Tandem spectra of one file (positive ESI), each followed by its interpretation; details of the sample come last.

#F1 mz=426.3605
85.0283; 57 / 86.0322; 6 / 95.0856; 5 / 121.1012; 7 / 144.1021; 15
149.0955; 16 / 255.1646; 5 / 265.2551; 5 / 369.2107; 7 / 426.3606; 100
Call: Level 3: CAR 18:1 | C25H47NO4 | [M+H]+. Double-bond position and branching are not determined. RT 397 s.
Annotated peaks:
85.0283 C4H5O2+
95.0856 C7H11+
121.1012 C9H13+
144.1021 C7H14NO2+
265.2551 C18H33O+
426.3606 C25H48NO4+ precursor

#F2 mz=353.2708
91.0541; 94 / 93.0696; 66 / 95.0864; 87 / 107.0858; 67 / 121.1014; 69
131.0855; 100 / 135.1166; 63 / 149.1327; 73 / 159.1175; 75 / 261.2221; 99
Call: Lipid MG 18:3 (C21H36O4, [M+H]+); chains and positions are not fixed. RT 397 s.
Annotated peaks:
91.0541 C7H7+
93.0696 C7H9+
95.0864 C7H11+
107.0858 C8H11+
121.1014 C9H13+
131.0855 C10H11+
135.1166 C10H15+
149.1327 C11H17+
159.1175 C12H15+
261.2221 C18H29O+ (C3H8O3 lost)

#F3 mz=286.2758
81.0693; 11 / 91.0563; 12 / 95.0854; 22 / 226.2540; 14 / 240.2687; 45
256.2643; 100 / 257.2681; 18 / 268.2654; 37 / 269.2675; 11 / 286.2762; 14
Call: Ion C17H36NO2+, likely [M+H]+ of C17H35NO2; structure open. RT 398 s.
Possible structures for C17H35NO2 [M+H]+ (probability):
15% 3-dehydro-15-methylhexadecasphinganine, CC(C)CCCCCCCCCCCC(=O)C(N)CO
7% 2-amino-1-hydroxyheptadecan-3-one, CCCCCCCCCCCCCCC(=O)C(N)CO
78% not listed
Annotated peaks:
81.0693 C6H9+
95.0854 C7H11+
226.2540 C15H32N+ (C2H4O2 lost)
240.2687 C16H34N+ (CH2O2 lost)
256.2643 C16H34NO+ (CH2O lost)
268.2654 C17H34NO+ (H2O lost)
286.2762 C17H36NO2+ precursor

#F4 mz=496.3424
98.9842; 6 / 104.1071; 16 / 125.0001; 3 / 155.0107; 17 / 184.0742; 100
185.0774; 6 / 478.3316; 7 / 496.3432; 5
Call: Level 3: LPC 16:0 | C24H50NO7P | [M+H]+. RT 398 s.
Annotated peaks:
98.9842 H4O4P+
104.1071 C5H14NO+
155.0107 C3H8O5P+
184.0742 C5H15NO4P+
478.3316 C24H49NO6P+ (H2O lost)
496.3432 C24H51NO7P+ precursor

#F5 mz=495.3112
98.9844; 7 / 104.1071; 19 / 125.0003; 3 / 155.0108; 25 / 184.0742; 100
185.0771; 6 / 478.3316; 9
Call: Unassigned. RT 398 s.

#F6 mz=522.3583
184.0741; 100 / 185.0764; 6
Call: Ion formula C26H53NO7P+; adduct and structure open. Class: Glycerophospholipids. RT 402 s.
Annotated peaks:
184.0741 C5H15NO4P+

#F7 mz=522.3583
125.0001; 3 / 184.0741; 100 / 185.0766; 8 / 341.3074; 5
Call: [M+H]+ of LPC 18:1, C26H52NO7P (rule-based lipid annotation). RT 403 s.
Annotated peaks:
184.0741 C5H15NO4P+
341.3074 C21H41O3+

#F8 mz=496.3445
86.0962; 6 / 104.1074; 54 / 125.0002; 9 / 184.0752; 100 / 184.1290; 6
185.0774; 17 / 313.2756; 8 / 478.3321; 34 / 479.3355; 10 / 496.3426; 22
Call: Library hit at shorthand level: LPC 16:0 | C24H50NO7P | [M+H]+. Class: lysophosphatidylcholine. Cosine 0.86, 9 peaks. RT 405 s.
Annotated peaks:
86.0962 C5H12N+
104.1074 C5H14NO+
125.0002 C2H6O4P+
313.2756 C19H37O3+
496.3426 C24H51NO7P+ precursor

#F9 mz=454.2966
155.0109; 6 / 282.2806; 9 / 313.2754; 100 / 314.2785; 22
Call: Fragments are those of a lysophosphatidylethanolamine. Mass fits LPE 16:0, C21H44NO7P, as [M+H]+. RT 405 s.
Annotated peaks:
155.0109 C3H8O5P+
282.2806 C18H36NO+
313.2754 C19H37O3+

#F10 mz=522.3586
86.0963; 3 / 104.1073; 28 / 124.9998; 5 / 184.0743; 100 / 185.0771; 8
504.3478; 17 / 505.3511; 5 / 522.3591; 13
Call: Fragments are those of a lysophosphatidylcholine. Mass fits LPC 18:1, C26H52NO7P, as [M+H]+. RT 407 s.
Annotated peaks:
104.1073 C5H14NO+
124.9998 C2H6O4P+
184.0743 C5H15NO4P+
504.3478 C26H51NO6P+ (H2O lost)
522.3591 C26H53NO7P+ precursor

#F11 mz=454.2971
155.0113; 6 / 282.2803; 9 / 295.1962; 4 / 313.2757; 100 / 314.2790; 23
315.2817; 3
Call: LPE 16:0, C21H44NO7P, [M+H]+; lysophosphatidylethanolamine by its class-specific fragments. The spectrum gives chain length, not branching or attachment site. RT 408 s.
Annotated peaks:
155.0113 C3H8O5P+
282.2803 C18H36NO+
313.2757 C19H37O3+

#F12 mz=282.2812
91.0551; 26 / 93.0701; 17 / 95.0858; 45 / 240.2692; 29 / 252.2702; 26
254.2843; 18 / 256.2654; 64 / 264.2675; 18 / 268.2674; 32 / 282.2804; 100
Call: Ion formula C18H36NO+; adduct and structure open. Possibly formed in the source. RT 408 s.
Annotated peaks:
91.0551 C7H7+
93.0701 C7H9+
95.0858 C7H11+
240.2692 C16H34N+ (C2H2O lost)
252.2702 C17H34N+ (CH2O lost)
254.2843 C17H36N+ (CO lost)
256.2654 C16H34NO+ (C2H2 lost)
282.2804 C18H36NO+ precursor

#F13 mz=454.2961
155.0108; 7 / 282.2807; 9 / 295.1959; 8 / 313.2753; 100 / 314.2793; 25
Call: LPE 16:0, C21H44NO7P, [M+H]+; lysophosphatidylethanolamine by its class-specific fragments. RT 410 s.
Annotated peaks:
155.0108 C3H8O5P+
282.2807 C18H36NO+
313.2753 C19H37O3+

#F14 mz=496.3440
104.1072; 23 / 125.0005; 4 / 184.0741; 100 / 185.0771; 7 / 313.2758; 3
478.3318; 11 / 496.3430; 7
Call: LPC 16:0, C24H50NO7P, [M+H]+; lysophosphatidylcholine by its class-specific fragments. RT 410 s.
Annotated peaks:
104.1072 C5H14NO+
184.0741 C5H15NO4P+
478.3318 C24H49NO6P+ (H2O lost)
496.3430 C24H51NO7P+ precursor

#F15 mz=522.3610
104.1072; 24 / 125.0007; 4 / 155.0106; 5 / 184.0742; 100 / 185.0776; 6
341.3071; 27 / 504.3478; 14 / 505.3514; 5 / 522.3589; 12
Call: [M+H]+ of LPC 18:1, C26H52NO7P (rule-based lipid annotation). RT 415 s.
Annotated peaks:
104.1072 C5H14NO+
155.0106 C3H8O5P+
184.0742 C5H15NO4P+
341.3071 C21H41O3+
504.3478 C26H51NO6P+ (H2O lost)
522.3589 C26H53NO7P+ precursor

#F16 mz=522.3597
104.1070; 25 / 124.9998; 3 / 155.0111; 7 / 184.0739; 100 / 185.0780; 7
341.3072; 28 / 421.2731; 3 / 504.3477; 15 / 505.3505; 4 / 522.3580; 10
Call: Lipid: LPC 18:1 (C26H52NO7P, [M+H]+). RT 417 s.
Annotated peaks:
104.1070 C5H14NO+
155.0111 C3H8O5P+
184.0739 C5H15NO4P+
341.3072 C21H41O3+
504.3477 C26H51NO6P+ (H2O lost)
522.3580 C26H53NO7P+ precursor

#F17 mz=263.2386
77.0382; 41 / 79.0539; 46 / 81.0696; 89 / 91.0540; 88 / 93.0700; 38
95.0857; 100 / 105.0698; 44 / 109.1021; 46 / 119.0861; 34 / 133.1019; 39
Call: Ion formula C18H31O+; adduct and structure open. Class: Fatty Acyls. RT 417 s.
Annotated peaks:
77.0382 C6H5+
79.0539 C6H7+
81.0696 C6H9+
91.0540 C7H7+
93.0700 C7H9+
95.0857 C7H11+
105.0698 C8H9+
109.1021 C8H13+
119.0861 C9H11+
133.1019 C10H13+

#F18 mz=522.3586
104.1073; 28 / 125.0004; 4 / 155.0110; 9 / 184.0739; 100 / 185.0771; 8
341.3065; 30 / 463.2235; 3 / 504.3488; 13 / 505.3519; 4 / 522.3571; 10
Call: Lipid: LPC 18:1 (C26H52NO7P, [M+H]+). RT 418 s.
Annotated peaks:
104.1073 C5H14NO+
125.0004 C2H6O4P+
155.0110 C3H8O5P+
184.0739 C5H15NO4P+
341.3065 C21H41O3+
504.3488 C26H51NO6P+ (H2O lost)
522.3571 C26H53NO7P+ precursor

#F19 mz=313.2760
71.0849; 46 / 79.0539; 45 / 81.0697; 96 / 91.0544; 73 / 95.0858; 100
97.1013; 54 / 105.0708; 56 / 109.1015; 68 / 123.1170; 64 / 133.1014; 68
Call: Ion C19H37O3+, likely [M+H]+ of C19H36O3; structure open. RT 420 s.
Annotated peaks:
71.0849 C5H11+
79.0539 C6H7+
81.0697 C6H9+
91.0544 C7H7+
95.0858 C7H11+
97.1013 C7H13+
105.0708 C8H9+
109.1015 C8H13+
123.1170 C9H15+
133.1014 C10H13+

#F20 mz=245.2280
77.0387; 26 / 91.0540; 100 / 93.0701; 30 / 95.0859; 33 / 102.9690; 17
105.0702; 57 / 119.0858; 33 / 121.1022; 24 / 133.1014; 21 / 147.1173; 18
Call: Ion formula C18H29+; adduct and structure open. RT 420 s.
Annotated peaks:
77.0387 C6H5+
91.0540 C7H7+
93.0701 C7H9+
95.0859 C7H11+
105.0702 C8H9+
119.0858 C9H11+
121.1022 C9H13+
133.1014 C10H13+
147.1173 C11H15+ (C7H14 lost)

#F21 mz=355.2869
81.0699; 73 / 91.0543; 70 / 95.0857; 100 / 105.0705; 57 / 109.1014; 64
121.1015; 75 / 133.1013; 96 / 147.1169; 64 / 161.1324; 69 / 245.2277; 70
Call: Ion C21H39O4+, likely [M+H]+ of C21H38O4; structure open. Class: Fatty Acyls. RT 420 s.
Annotated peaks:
81.0699 C6H9+
91.0543 C7H7+
95.0857 C7H11+
105.0705 C8H9+
109.1014 C8H13+
121.1015 C9H13+
133.1013 C10H13+
147.1169 C11H15+
161.1324 C12H17+
245.2277 C18H29+

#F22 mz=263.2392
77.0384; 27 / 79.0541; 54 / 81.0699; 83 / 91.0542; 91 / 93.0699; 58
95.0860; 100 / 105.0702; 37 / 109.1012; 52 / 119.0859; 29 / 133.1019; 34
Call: Ion formula C18H31O+; adduct and structure open. Class: Fatty Acyls. Possibly formed in the source. RT 421 s.
Annotated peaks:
77.0384 C6H5+
79.0541 C6H7+
81.0699 C6H9+
91.0542 C7H7+
93.0699 C7H9+
95.0860 C7H11+
105.0702 C8H9+
109.1012 C8H13+
119.0859 C9H11+
133.1019 C10H13+

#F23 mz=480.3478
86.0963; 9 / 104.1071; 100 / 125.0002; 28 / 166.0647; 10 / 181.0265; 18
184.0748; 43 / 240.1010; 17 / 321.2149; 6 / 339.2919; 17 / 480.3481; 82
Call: Ion C24H51NO6P+, likely [M+H]+ of C24H50NO6P; structure open. Class: Glycerophospholipids. RT 422 s.
Annotated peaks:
86.0963 C5H12N+
104.1071 C5H14NO+
125.0002 C2H6O4P+
181.0265 C5H10O5P+
184.0748 C5H15NO4P+
240.1010 C8H19NO5P+
339.2919 C21H39O3+
480.3481 C24H51NO6P+ precursor

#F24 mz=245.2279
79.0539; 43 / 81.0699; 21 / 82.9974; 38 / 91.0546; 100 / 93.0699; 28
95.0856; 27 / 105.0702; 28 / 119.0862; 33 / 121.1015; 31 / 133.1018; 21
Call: Ion formula C18H29+; adduct and structure open. RT 422 s.
Possible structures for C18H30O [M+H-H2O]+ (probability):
30% octadeca-7,9,12,15-tetraen-6-ol, CCC=CCC=CCC=CC=CC(O)CCCCC
16% octadeca-4,6,9,12-tetraen-3-ol, CCCCCC=CCC=CCC=CC=CC(O)CC
14% octadeca-3,6,10,12-tetraen-9-ol, CCC=CCC=CCC(O)C=CC=CCCCCC
40% not listed
Annotated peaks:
79.0539 C6H7+
81.0699 C6H9+
91.0546 C7H7+
93.0699 C7H9+
95.0856 C7H11+
105.0702 C8H9+
119.0862 C9H11+
121.1015 C9H13+
133.1018 C10H13+

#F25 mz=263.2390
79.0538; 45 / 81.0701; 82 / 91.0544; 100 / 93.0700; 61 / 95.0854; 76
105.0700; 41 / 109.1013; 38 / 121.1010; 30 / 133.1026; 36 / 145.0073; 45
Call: Ion formula C18H31O+; adduct and structure open. Class: Fatty Acyls. Possibly formed in the source. RT 422 s.
Annotated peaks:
79.0538 C6H7+
81.0701 C6H9+
91.0544 C7H7+
93.0700 C7H9+
95.0854 C7H11+
105.0700 C8H9+
109.1013 C8H13+
121.1010 C9H13+
133.1026 C10H13+

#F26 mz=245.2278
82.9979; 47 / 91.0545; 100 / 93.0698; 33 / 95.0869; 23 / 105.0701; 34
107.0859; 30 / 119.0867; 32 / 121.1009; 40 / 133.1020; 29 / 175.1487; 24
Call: Ion formula C18H29+; adduct and structure open. RT 424 s.
Possible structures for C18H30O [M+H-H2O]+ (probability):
30% octadeca-7,9,12,15-tetraen-6-ol, CCC=CCC=CCC=CC=CC(O)CCCCC
16% octadeca-4,6,9,12-tetraen-3-ol, CCCCCC=CCC=CCC=CC=CC(O)CC
14% octadeca-3,6,10,12-tetraen-9-ol, CCC=CCC=CCC(O)C=CC=CCCCCC
40% not listed
Annotated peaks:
91.0545 C7H7+
93.0698 C7H9+
95.0869 C7H11+
105.0701 C8H9+
107.0859 C8H11+
119.0867 C9H11+
121.1009 C9H13+
133.1020 C10H13+
175.1487 C13H19+ (C5H10 lost)

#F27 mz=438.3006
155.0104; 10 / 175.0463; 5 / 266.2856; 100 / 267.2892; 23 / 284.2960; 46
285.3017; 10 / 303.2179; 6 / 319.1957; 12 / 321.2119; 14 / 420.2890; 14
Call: Tentative: LPE O-16:1 (C21H44NO6P, [M+H]+). Belongs to ether lysophosphatidylethanolamine. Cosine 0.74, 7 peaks. RT 424 s.
Annotated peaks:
155.0104 C3H8O5P+
266.2856 C18H36N+
284.2960 C18H38NO+
420.2890 C21H43NO5P+ (H2O lost)

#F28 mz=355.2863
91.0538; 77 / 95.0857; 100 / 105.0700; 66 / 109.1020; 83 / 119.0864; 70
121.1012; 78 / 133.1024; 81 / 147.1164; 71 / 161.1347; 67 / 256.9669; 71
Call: Ion C21H39O4+, likely [M+H]+ of C21H38O4; structure open. Class: Fatty Acyls. RT 424 s.
Annotated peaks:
91.0538 C7H7+
95.0857 C7H11+
105.0700 C8H9+
109.1020 C8H13+
119.0864 C9H11+
121.1012 C9H13+
133.1024 C10H13+
147.1164 C11H15+

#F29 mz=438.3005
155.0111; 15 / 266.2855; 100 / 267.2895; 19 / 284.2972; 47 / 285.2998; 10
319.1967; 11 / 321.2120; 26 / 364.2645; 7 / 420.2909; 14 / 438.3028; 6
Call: Level 3: C21H44NO6P | [M+H]+ | LPE O-16:1 or isomer. Class: ether lysophosphatidylethanolamine. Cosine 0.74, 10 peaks. RT 425 s.
Annotated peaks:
155.0111 C3H8O5P+
266.2855 C18H36N+
284.2972 C18H38NO+
420.2909 C21H43NO5P+ (H2O lost)
438.3028 C21H45NO6P+ precursor

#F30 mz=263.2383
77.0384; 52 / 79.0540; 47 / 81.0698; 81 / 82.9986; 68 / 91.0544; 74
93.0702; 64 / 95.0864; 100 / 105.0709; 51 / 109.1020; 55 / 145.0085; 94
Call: Ion formula C18H31O+; adduct and structure open. Possibly formed in the source. RT 426 s.
Annotated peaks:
77.0384 C6H5+
79.0540 C6H7+
81.0698 C6H9+
91.0544 C7H7+
93.0702 C7H9+
95.0864 C7H11+
105.0709 C8H9+
109.1020 C8H13+

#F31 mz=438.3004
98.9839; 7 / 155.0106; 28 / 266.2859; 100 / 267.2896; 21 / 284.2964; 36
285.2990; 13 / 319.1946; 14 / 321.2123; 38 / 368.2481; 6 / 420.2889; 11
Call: Ion C21H45NO6P+, likely [M+H]+ of C21H44NO6P; structure open. Class: Glycerophospholipids. RT 427 s.
Annotated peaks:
98.9839 H4O4P+
155.0106 C3H8O5P+
266.2859 C18H36N+
284.2964 C18H38NO+
420.2889 C21H43NO5P+ (H2O lost)

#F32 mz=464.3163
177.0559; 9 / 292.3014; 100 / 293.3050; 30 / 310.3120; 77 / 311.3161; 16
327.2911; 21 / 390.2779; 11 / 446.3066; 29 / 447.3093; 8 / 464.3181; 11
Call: Ion C23H47NO6P+, likely [M+H]+ of C23H46NO6P; structure open. Class: Glycerophospholipids. RT 427 s.
Possible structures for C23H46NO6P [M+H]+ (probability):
14% CCCCCC=CCC=CCCCCCCCCNCCOP(=O)(O)OCC(O)CO (in silico)
86% not listed
Annotated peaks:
177.0559 C10H9O3+
292.3014 C20H38N+
310.3120 C20H40NO+
327.2911 C20H39O3+
390.2779 C20H41NO4P+ (C3H6O2 lost)
446.3066 C23H45NO5P+ (H2O lost)
464.3181 C23H47NO6P+ precursor

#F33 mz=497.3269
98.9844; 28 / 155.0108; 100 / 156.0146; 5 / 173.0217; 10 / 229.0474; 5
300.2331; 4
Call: Lipid LPG O-18:1 (C24H49O8P, [M+H]+); chains and positions are not fixed. RT 431 s.
Annotated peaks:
98.9844 H4O4P+
155.0108 C3H8O5P+
173.0217 C3H10O6P+
229.0474 C6H14O7P+

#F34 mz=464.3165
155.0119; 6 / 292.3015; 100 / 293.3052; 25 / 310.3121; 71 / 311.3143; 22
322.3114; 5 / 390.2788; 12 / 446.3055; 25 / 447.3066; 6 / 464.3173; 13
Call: Level 3: C23H46NO6P | [M+H]+ | LPE O-18:2 or isomer. Compound class: ether lysophosphatidylethanolamine. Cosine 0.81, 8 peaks. RT 431 s.
Annotated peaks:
155.0119 C3H8O5P+
292.3015 C20H38N+
310.3121 C20H40NO+
390.2788 C20H41NO4P+ (C3H6O2 lost)
446.3055 C23H45NO5P+ (H2O lost)
464.3173 C23H47NO6P+ precursor

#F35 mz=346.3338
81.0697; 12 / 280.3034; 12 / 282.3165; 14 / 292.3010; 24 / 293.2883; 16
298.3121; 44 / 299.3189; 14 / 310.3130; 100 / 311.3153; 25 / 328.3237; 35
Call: Ion C20H44NO3+, likely [M+H]+ of C20H43NO3; structure open. RT 432 s.
Annotated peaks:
81.0697 C6H9+
282.3165 C19H40N+ (CH2O2 + H2O lost)
292.3010 C20H38N+ (3 H2O lost)
298.3121 C19H40NO+ (CH4O2 lost)
310.3130 C20H40NO+ (2 H2O lost)
328.3237 C20H42NO2+ (H2O lost)

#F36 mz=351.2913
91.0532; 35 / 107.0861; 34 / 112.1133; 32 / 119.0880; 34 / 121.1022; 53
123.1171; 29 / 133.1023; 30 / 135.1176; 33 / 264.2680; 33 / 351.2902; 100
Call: Ion formula C22H39O3+; adduct and structure open. RT 432 s.
Annotated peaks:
107.0861 C8H11+
121.1022 C9H13+
123.1171 C9H15+
133.1023 C10H13+
135.1176 C10H15+
351.2902 C22H39O3+ precursor

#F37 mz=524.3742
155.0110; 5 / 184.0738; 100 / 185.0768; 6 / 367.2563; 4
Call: Ion formula C26H55NO7P+; adduct and structure open. Class: Glycerophospholipids. RT 432 s.
Annotated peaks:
155.0110 C3H8O5P+
184.0738 C5H15NO4P+

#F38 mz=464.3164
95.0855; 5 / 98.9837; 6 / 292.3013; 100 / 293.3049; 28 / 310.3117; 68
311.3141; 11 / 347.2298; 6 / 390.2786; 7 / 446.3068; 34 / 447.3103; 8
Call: Tentative: LPE O-18:2 (C23H46NO6P, [M+H]+). (ether lysophosphatidylethanolamine). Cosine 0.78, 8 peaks. RT 433 s.
Annotated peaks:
292.3013 C20H38N+
310.3117 C20H40NO+
390.2786 C20H41NO4P+ (C3H6O2 lost)
446.3068 C23H45NO5P+ (H2O lost)

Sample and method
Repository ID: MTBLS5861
